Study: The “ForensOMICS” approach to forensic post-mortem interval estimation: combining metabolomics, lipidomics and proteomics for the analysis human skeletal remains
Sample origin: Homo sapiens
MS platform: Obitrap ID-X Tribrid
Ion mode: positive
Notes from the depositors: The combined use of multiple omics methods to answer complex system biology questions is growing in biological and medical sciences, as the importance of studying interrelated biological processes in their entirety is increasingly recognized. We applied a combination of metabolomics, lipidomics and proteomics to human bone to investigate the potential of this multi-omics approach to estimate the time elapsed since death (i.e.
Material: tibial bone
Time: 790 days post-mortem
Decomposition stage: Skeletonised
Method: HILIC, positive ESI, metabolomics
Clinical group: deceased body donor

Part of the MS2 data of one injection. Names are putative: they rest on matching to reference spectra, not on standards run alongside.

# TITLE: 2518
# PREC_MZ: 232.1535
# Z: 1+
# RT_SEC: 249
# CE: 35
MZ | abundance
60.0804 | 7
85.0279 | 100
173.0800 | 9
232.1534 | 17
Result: Lipid CAR 4:0 (C11H22NO4, [M]+), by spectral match.
Annotated peaks: 232.1534 = C11H22NO4+ (precursor); 173.0800 = C8H13O4+ (loss of C3H9N); 85.0279 = C4H5O2+ (loss of C7H17NO2); 60.0804 = C3H10N+ (loss of C8H12O4)

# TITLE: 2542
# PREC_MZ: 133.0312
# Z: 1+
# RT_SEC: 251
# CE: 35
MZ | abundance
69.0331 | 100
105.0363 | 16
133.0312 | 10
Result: The ion is C5H9O2S+. Estimated probability 0.98.
Annotated peaks: 133.0312 = C5H9O2S+ (precursor); 105.0363 = C4H9OS+ (loss of CO); 69.0331 = C4H5O+ (loss of CH4OS)

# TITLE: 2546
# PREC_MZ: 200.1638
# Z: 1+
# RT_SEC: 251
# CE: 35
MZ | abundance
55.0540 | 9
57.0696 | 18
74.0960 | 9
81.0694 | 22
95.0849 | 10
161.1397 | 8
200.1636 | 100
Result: Ion C11H22NO2+, likely [M+H]+ of C11H21NO2; structure open. Estimated probability 0.74.
Annotated peaks: 200.1636 = C11H22NO2+ (precursor); 95.0849 = C7H11+ (loss of C4H11NO2); 81.0694 = C6H9+ (loss of C5H13NO2); 74.0960 = C4H12N+ (loss of C7H10O2); 57.0696 = C4H9+ (loss of C7H13NO2); 55.0540 = C4H7+ (loss of C7H15NO2)

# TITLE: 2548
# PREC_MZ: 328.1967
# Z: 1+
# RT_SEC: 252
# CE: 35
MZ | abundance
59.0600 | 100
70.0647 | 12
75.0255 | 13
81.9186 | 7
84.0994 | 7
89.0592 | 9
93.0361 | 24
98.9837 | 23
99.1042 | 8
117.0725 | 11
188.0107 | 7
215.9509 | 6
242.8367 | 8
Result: The ion is C14H26N5O4+. This ion alone may not settle the call. Estimated probability 0.91.
Annotated peaks: 70.0647 = C4H8N+; 59.0600 = C2H7N2+

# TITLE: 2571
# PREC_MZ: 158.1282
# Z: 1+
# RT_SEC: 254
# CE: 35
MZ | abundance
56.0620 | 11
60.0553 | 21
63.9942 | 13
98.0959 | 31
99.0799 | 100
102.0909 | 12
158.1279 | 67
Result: Ion C7H16N3O+, likely [M+H]+ of C7H15N3O; structure open. Estimated probability 0.90.
Chance of each structure for C7H15N3O [M+H]+: 2-(5-oxohexyl)guanidine, CC(=O)CCCCN=C(N)N (45%); none of these (55%)
Annotated peaks: 158.1279 = C7H16N3O+ (precursor); 102.0909 = C5H12NO+ (loss of C2H4N2); 99.0799 = C6H11O+ (loss of CH5N3); 98.0959 = C6H12N+ (loss of CH4N2O); 63.9942 = C4O+•

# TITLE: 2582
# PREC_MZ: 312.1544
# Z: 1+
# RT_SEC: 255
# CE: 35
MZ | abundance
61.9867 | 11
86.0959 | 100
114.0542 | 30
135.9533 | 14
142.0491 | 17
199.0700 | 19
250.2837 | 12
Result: Tentative composition C14H22N3O5+. Estimated probability 0.85.
Annotated peaks: 199.0700 = C8H11N2O4+ (loss of C6H11NO); 142.0491 = C6H8NO3+ (loss of C8H14N2O2); 114.0542 = C5H8NO2+ (loss of C9H14N2O3); 86.0959 = C5H12N+

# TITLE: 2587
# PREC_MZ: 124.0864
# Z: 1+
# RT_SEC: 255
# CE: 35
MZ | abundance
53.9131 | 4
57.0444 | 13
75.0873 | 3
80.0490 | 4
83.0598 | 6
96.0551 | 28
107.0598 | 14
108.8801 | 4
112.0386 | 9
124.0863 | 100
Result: The ion is C6H10N3+. Estimated probability 1.00.
Annotated peaks: 124.0863 = C6H10N3+ (precursor); 107.0598 = C6H7N2+ (loss of NH3); 96.0551 = C4H6N3+ (loss of C2H4); 83.0598 = C4H7N2+ (loss of C2H3N); 80.0490 = C5H6N+ (loss of CH4N2); 57.0444 = C2H5N2+ (loss of C4H5N)

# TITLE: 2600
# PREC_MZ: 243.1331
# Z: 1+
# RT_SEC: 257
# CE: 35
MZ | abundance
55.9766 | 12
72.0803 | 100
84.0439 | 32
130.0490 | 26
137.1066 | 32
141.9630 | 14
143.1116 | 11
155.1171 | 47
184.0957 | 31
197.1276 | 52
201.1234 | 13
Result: Ion C11H19N2O4+, likely [M+H]+ of C11H18N2O4; structure open. Class: Carboxylic acids and derivatives. Estimated probability 0.73.
Chance of each structure for C11H18N2O4 [M+H]+: CC(=O)NC(CCC(=O)N1CCCC1)C(=O)O (in silico) (15%); none of these (85%)
Annotated peaks: 197.1276 = C10H17N2O2+ (loss of CH2O2); 184.0957 = C9H14NO3+ (loss of C2H5NO); 155.1171 = C8H15N2O+ (loss of C3H4O3); 137.1066 = C8H13N2+ (loss of C3H6O4); 130.0490 = C5H8NO3+ (loss of C6H11NO); 84.0439 = C4H6NO+ (loss of C7H13NO3); 72.0803 = C4H10N+ (loss of C7H9NO4)

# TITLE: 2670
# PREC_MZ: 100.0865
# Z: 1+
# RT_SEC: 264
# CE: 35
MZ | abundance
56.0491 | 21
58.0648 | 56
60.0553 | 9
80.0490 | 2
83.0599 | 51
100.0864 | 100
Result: The ion is C4H10N3+. Estimated probability 1.00.
Annotated peaks: 100.0864 = C4H10N3+ (precursor); 83.0599 = C4H7N2+ (loss of NH3); 58.0648 = C3H8N+ (loss of CH2N2); 56.0491 = C3H6N+ (loss of CH4N2)

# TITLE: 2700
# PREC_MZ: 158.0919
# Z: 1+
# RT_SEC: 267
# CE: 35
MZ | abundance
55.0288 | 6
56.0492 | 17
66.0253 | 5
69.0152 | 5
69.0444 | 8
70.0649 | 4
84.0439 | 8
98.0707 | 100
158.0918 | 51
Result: Ion C6H12N3O2+, likely [M+H]+ of C6H11N3O2; structure open. Estimated probability 0.97.
Chance of each structure for C6H11N3O2 [M+H]+: methyl 2-amino-1,4,5,6-tetrahydropyrimidine-6-carboxylate, COC(=O)C1CCN=C(N)N1 (12%); methyl 2-(2-amino-4,5-dihydroimidazol-1-yl)acetate, COC(=O)CN1CCN=C1N (7%); none of these (81%)
Annotated peaks: 158.0918 = C6H12N3O2+ (precursor); 98.0707 = C4H8N3+ (loss of C2H4O2); 84.0439 = C4H6NO+ (loss of C2H6N2O); 70.0649 = C4H8N+ (loss of C2H4N2O2); 69.0444 = C3H5N2+ (loss of C3H7NO2); 56.0492 = C3H6N+ (loss of C3H6N2O2); 55.0288 = C2H3N2+ (loss of C4H9NO2)

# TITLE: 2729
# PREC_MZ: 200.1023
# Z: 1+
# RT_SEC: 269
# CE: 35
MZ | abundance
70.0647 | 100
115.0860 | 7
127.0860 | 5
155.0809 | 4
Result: Ion C8H14N3O3+, likely [M+H]+ of C8H13N3O3; structure open. Class: Carboxylic acids and derivatives. Estimated probability 0.97.
Chance of each structure for C8H13N3O3 [M+H]+: 1-(2-formamidoacetyl)pyrrolidine-2-carboxamide, NC(=O)C1CCCN1C(=O)CNC=O (42%); none of these (58%)
Annotated peaks: 155.0809 = C7H11N2O2+ (loss of CH3NO); 127.0860 = C6H11N2O+ (loss of C2H3NO2); 115.0860 = C5H11N2O+ (loss of C3H3NO2); 70.0647 = C4H8N+ (loss of C4H6N2O3)

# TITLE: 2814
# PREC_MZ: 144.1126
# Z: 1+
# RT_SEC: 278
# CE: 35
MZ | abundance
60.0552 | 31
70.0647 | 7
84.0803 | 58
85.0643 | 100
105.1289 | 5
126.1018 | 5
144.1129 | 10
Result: Ion C6H14N3O+, likely [M+H]+ of C6H13N3O; structure open. Estimated probability 0.99.
Chance of each structure for C6H13N3O [M+H]+: 2-(4-oxopentyl)guanidine, CC(=O)CCCN=C(N)N (28%); none of these (72%)
Annotated peaks: 144.1129 = C6H14N3O+ (precursor); 126.1018 = C6H12N3+ (loss of H2O); 85.0643 = C5H9O+ (loss of CH5N3); 84.0803 = C5H10N+ (loss of CH4N2O); 70.0647 = C4H8N+ (loss of C2H6N2O)

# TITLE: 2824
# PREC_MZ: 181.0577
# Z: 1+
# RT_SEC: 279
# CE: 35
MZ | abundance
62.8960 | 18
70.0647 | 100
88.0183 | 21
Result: Ion C6H10N2NaO3+, likely [M+Na]+ of C6H10N2O3; structure open. This ion alone may not settle the call. Estimated probability 0.93.
Annotated peaks: 70.0647 = C4H8N+ (loss of C2H2NNaO3)

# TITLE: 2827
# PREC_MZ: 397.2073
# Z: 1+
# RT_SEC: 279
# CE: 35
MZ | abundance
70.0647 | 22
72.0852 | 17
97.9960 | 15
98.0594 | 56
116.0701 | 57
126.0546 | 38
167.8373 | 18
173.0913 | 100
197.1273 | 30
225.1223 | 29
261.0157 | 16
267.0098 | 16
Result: Ion C18H29N4O6+, likely [M+H]+ of C18H28N4O6; structure open. Estimated probability 0.93.
Chance of each structure for C18H28N4O6 [M+H]+: CC(C)C(NC(=O)C1CCCN1C=O)C(=O)NCC(=O)N1CCCC1C(=O)O (in silico) (20%); none of these (80%)
Annotated peaks: 225.1223 = C11H17N2O3+ (loss of C7H12N2O3); 197.1273 = C10H17N2O2+; 173.0913 = C7H13N2O3+; 126.0546 = C6H8NO2+; 116.0701 = C5H10NO2+; 98.0594 = C5H8NO+; 70.0647 = C4H8N+

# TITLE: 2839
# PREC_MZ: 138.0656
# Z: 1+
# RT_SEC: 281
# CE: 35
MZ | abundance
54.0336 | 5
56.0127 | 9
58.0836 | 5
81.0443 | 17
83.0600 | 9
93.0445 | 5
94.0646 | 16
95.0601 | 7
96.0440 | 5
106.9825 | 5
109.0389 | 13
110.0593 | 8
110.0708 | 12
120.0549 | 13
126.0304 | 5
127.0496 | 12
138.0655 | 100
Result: Ion C6H8N3O+, likely [M+H]+ of C6H7N3O; structure open. Estimated probability 0.75.
Annotated peaks: 138.0655 = C6H8N3O+ (precursor); 120.0549 = C6H6N3+ (loss of H2O); 110.0708 = C5H8N3+ (loss of CO); 109.0389 = C5H5N2O+ (loss of CH3N); 96.0440 = C5H6NO+ (loss of CH2N2); 95.0601 = C5H7N2+ (loss of HNCO); 93.0445 = C5H5N2+ (loss of CH3NO); 83.0600 = C4H7N2+ (loss of C2HNO); 81.0443 = C4H5N2+ (loss of C2H3NO); 56.0127 = C2H2NO+ (loss of C4H6N2); 54.0336 = C3H4N+ (loss of C3H4N2O)

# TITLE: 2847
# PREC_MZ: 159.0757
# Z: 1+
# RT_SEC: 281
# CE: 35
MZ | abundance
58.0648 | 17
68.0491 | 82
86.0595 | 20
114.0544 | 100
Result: Ion C6H11N2O3+, likely [M+H]+ of C6H10N2O3; structure open. Estimated probability 1.00.
Chance of each structure for C6H10N2O3 [M+H]+: oxiracetam, NC(=O)CN1CC(O)CC1=O (46%); 5-carbamoylpyrrolidine-2-carboxylic acid, NC(=O)C1CCC(C(=O)O)N1 (23%); 5-amino-6-oxopiperidine-2-carboxylic acid, NC1CCC(C(=O)O)NC1=O (4%); none of these (27%)
Annotated peaks: 114.0544 = C5H8NO2+ (loss of CH3NO); 86.0595 = C4H8NO+ (loss of C2H3NO2); 68.0491 = C4H6N+ (loss of C2H5NO3); 58.0648 = C3H8N+ (loss of C3H3NO3)

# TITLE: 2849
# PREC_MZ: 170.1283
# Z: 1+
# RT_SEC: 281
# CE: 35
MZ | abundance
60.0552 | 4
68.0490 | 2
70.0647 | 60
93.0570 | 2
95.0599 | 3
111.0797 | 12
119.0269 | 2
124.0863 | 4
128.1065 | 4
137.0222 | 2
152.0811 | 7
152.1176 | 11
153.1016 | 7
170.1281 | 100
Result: The ion is C8H16N3O+. Estimated probability 0.98.
Annotated peaks: 170.1281 = C8H16N3O+ (precursor); 153.1016 = C8H13N2O+ (loss of NH3); 152.1176 = C8H14N3+ (loss of H2O); 128.1065 = C7H14NO+ (loss of CH2N2); 124.0863 = C6H10N3+ (loss of C2H6O); 111.0797 = C7H11O+ (loss of CH5N3); 95.0599 = C5H7N2+ (loss of C3H9NO); 70.0647 = C4H8N+ (loss of C4H8N2O)

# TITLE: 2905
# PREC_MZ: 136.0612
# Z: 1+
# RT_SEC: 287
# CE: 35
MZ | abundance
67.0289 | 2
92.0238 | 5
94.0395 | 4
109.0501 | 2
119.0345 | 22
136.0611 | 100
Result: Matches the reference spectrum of Adenine. Formula C5H5N5, ion [M+H]+, structure Nc1ncnc2[nH]cnc12.
Annotated peaks: 136.0611 = C5H6N5+ (precursor); 119.0345 = C5H3N4+ (loss of NH3); 109.0501 = C4H5N4+ (loss of HCN); 94.0395 = C4H4N3+ (loss of CH2N2); 92.0238 = C4H2N3+ (loss of CH4N2); 67.0289 = C3H3N2+ (loss of C2H3N3)

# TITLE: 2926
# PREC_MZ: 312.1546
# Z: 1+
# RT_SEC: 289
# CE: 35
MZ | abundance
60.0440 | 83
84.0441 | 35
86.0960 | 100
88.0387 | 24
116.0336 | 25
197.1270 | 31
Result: The ion is C14H22N3O5+. Estimated probability 1.00.
Annotated peaks: 197.1270 = C10H17N2O2+ (loss of C4H5NO3); 116.0336 = C4H6NO3+ (loss of C10H16N2O2); 88.0387 = C3H6NO2+; 86.0960 = C5H12N+; 84.0441 = C4H6NO+; 60.0440 = C2H6NO+

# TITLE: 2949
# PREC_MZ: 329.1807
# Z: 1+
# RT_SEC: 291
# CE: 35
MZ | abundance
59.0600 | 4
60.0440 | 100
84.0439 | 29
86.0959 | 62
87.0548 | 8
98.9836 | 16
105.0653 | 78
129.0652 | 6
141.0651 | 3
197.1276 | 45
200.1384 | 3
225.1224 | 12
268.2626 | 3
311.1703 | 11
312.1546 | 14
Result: Ion C14H25N4O5+, likely [M+H]+ of C14H24N4O5; structure open. Estimated probability 0.96.
Chance of each structure for C14H24N4O5 [M+H]+: CC(C)CC(NC(=O)C1CCC(=O)N1)C(=O)NC(CO)C(N)=O (in silico) (15%); none of these (85%)
Annotated peaks: 312.1546 = C14H22N3O5+ (loss of NH3); 311.1703 = C14H23N4O4+ (loss of H2O); 225.1224 = C11H17N2O3+ (loss of C3H8N2O2); 197.1276 = C10H17N2O2+ (loss of C4H8N2O3); 129.0652 = C5H9N2O2+; 105.0653 = C3H9N2O2+; 87.0548 = C3H7N2O+; 86.0959 = C5H12N+; 84.0439 = C4H6NO+; 60.0440 = C2H6NO+; 59.0600 = C2H7N2+

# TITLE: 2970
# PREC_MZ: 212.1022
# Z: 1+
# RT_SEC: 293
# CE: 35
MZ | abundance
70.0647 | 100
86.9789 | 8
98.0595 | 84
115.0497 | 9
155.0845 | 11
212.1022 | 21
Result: The ion is C9H14N3O3+. Estimated probability 1.00.
Annotated peaks: 212.1022 = C9H14N3O3+ (precursor); 115.0497 = C4H7N2O2+ (loss of C5H7NO); 98.0595 = C5H8NO+ (loss of C4H6N2O2); 70.0647 = C4H8N+ (loss of C5H6N2O3)

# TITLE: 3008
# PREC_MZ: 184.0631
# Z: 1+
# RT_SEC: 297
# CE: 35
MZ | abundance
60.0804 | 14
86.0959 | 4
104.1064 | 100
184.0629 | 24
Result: The ion is C5H14NO4S+. Estimated probability 1.00.
Annotated peaks: 184.0629 = C5H14NO4S+ (precursor); 104.1064 = C5H14NO+ (loss of SO3); 86.0959 = C5H12N+ (loss of H2O4S); 60.0804 = C3H10N+ (loss of C2H4O4S)

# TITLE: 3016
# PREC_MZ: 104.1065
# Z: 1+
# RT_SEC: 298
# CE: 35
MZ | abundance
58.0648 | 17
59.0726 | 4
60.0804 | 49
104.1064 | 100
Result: The ion is C5H14NO+. Possibly formed in the source. Estimated probability 1.00.
Annotated peaks: 104.1064 = C5H14NO+ (precursor); 60.0804 = C3H10N+ (loss of C2H4O); 58.0648 = C3H8N+ (loss of C2H6O)

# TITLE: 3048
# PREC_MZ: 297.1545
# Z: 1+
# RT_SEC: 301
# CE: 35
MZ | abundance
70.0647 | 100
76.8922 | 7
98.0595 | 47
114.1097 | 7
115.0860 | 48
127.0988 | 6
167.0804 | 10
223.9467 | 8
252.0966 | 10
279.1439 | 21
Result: Ion C13H21N4O4+, likely [M+H]+ of C13H20N4O4; structure open. Estimated probability 0.96.
Chance of each structure for C13H20N4O4 [M+H]+: NC(=O)C1CCCN1C(=O)CNC(=O)C1CCCN1C=O (in silico) (13%); CC(NC(=O)C1CCC(=O)N1)C(=O)N1CCCC1C(N)=O (4%); none of these (83%)
Annotated peaks: 279.1439 = C13H19N4O3+ (loss of H2O); 252.0966 = C11H14N3O4+ (loss of C2H7N); 167.0804 = C8H11N2O2+ (loss of C5H10N2O2); 115.0860 = C5H11N2O+ (loss of C8H10N2O3); 98.0595 = C5H8NO+ (loss of C8H13N3O3); 70.0647 = C4H8N+

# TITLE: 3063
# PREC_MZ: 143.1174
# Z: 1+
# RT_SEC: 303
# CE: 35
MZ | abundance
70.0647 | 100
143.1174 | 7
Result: The ion is C7H15N2O+. Estimated probability 0.97.
Chance of each structure for C7H14N2O [M+H]+: N,N-dimethylpyrrolidine-2-carboxamide, CN(C)C(=O)C1CCCN1 (20%); none of these (80%)
Annotated peaks: 143.1174 = C7H15N2O+ (precursor); 70.0647 = C4H8N+ (loss of C3H7NO)
